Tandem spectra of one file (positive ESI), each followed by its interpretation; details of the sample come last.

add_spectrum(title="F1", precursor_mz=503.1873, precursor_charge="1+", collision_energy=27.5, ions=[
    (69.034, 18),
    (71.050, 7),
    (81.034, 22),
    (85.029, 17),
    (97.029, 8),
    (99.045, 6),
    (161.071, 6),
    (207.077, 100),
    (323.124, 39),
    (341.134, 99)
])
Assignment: Ion C21H31N2O12+, likely [M+H]+ of C21H30N2O12; structure open. (p = 0.92).
Peak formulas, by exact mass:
69.034 = C4H5O+
71.050 = C4H7O+
81.034 = C5H5O+
85.029 = C4H5O2+
97.029 = C5H5O2+
99.045 = C5H7O2+
161.071 = C9H9N2O+
207.077 = C10H11N2O3+
323.124 = C15H19N2O6+
341.134 = C15H21N2O7+

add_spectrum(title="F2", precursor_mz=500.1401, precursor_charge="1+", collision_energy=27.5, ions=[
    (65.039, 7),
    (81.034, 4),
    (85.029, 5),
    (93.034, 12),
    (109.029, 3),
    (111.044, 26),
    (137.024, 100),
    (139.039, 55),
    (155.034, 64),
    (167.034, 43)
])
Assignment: Ion C21H26NO13+, likely [M+NH4]+ of C21H22O13; structure open. (p = 0.97).
Peak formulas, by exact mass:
65.039 = C5H5+
81.034 = C5H5O+
85.029 = C4H5O2+
93.034 = C6H5O+
111.044 = C6H7O2+
137.024 = C7H5O3+
139.039 = C7H7O3+
155.034 = C7H7O4+
167.034 = C8H7O4+
Possible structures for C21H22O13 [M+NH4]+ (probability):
O=C(O)Cc1c(O)cc(OC2OC(CO)C(O)C(O)C2O)cc1OC(=O)c1ccc(O)c(O)c1, p=15%
O=C(O)Cc1c(O)cc(O)cc1OC1OC(COC(=O)c2ccc(O)c(O)c2)C(O)C(O)C1O (in silico), p=4%
none of these, p=81%

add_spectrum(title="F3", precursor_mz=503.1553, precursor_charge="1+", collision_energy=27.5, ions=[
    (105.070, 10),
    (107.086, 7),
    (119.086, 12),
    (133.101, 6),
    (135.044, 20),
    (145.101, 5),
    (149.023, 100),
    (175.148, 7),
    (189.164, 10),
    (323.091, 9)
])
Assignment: Tentative composition C25H27O11+. (p = 0.75).
Peak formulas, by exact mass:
105.070 = C8H9+
107.086 = C8H11+
119.086 = C9H11+
133.101 = C10H13+
135.044 = C8H7O2+
145.101 = C11H13+
149.023 = C8H5O3+
175.148 = C13H19+
189.164 = C14H21+
323.091 = C19H15O5+

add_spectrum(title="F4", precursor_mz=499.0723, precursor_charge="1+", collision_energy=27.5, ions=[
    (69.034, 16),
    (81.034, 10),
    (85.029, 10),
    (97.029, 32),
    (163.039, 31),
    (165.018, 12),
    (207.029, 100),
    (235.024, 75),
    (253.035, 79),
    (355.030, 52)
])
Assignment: Precursor ion composition C20H19O15+; no structure assigned.
Peak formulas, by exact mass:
69.034 = C4H5O+
81.034 = C5H5O+
85.029 = C4H5O2+
97.029 = C5H5O2+
163.039 = C9H7O3+
165.018 = C8H5O4+
207.029 = C10H7O5+
235.024 = C11H7O6+
253.035 = C11H9O7+
355.030 = C14H11O11+

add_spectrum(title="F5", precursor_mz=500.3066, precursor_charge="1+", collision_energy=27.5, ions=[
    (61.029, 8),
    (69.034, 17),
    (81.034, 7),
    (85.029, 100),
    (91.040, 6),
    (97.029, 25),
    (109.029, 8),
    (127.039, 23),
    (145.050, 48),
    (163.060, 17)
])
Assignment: Ion C22H46NO11+, likely [M+NH4]+ of C22H42O11; structure open. Class: Fatty Acyls. (p = 0.98).
Peak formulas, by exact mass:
61.029 = C2H5O2+
69.034 = C4H5O+
81.034 = C5H5O+
85.029 = C4H5O2+
91.040 = C3H7O3+
97.029 = C5H5O2+
109.029 = C6H5O2+
127.039 = C6H7O3+
145.050 = C6H9O4+
163.060 = C6H11O5+
Possible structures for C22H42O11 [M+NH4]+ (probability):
decyl beta-maltopyranoside, CCCCCCCCCCOC1OC(CO)C(OC2OC(CO)C(O)C(O)C2O)C(O)C1O, p=9%
CCCCCCCCCCOC1OC(CO)C(O)C(O)C1OC1OC(CO)C(O)C(O)C1O, p=7%
none of these, p=84%

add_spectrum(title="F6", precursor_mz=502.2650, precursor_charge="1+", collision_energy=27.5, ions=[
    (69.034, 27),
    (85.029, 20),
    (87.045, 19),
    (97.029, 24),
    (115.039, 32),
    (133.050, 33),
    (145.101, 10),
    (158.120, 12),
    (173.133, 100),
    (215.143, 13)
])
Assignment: Ion C24H40NO10+, likely [M+NH4]+ of C24H36O10; structure open. (p = 0.95).
Peak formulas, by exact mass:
69.034 = C4H5O+
85.029 = C4H5O2+
87.045 = C4H7O2+
97.029 = C5H5O2+
115.039 = C5H7O3+
133.050 = C5H9O4+
145.101 = C11H13+
173.133 = C13H17+
215.143 = C15H19O+

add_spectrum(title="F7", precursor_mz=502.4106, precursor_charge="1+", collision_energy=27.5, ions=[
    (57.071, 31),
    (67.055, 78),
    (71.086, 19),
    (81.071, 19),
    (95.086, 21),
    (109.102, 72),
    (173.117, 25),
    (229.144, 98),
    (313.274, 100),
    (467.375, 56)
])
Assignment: Tentative composition C28H56NO6+.
Peak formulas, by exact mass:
57.071 = C4H9+
67.055 = C5H7+
71.086 = C5H11+
81.071 = C6H9+
95.086 = C7H11+
109.102 = C8H13+
173.117 = C9H17O3+
229.144 = C12H21O4+
313.274 = C19H37O3+
467.375 = C28H51O5+ loss of H2O + NH3

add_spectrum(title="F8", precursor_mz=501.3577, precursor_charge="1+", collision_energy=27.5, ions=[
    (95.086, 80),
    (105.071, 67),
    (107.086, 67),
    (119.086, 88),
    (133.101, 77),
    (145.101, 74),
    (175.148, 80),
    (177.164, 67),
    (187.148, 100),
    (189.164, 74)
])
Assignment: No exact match. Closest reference: Asiatic Acid, CC1CCC2(C(=O)O)CCC3(C)C(=CCC4C5(C)CC(O)C(O)C(C)(CO)C5CCC43C)C2C1C ([M+H-H2O]+ 471.3469), shifted by +30.0106 (+CH2O). That gives C31H49O5+. The link is tentative.
Peak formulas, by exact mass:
95.086 = C7H11+
105.071 = C8H9+
107.086 = C8H11+
119.086 = C9H11+
133.101 = C10H13+
145.101 = C11H13+
175.148 = C13H19+
177.164 = C13H21+
187.148 = C14H19+
189.164 = C14H21+

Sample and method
Source given for the study: Punica granatum
Instrument: Q Exactive
Study: Reference metabolome of Punica granatum, several tissues, redundant spectra removed
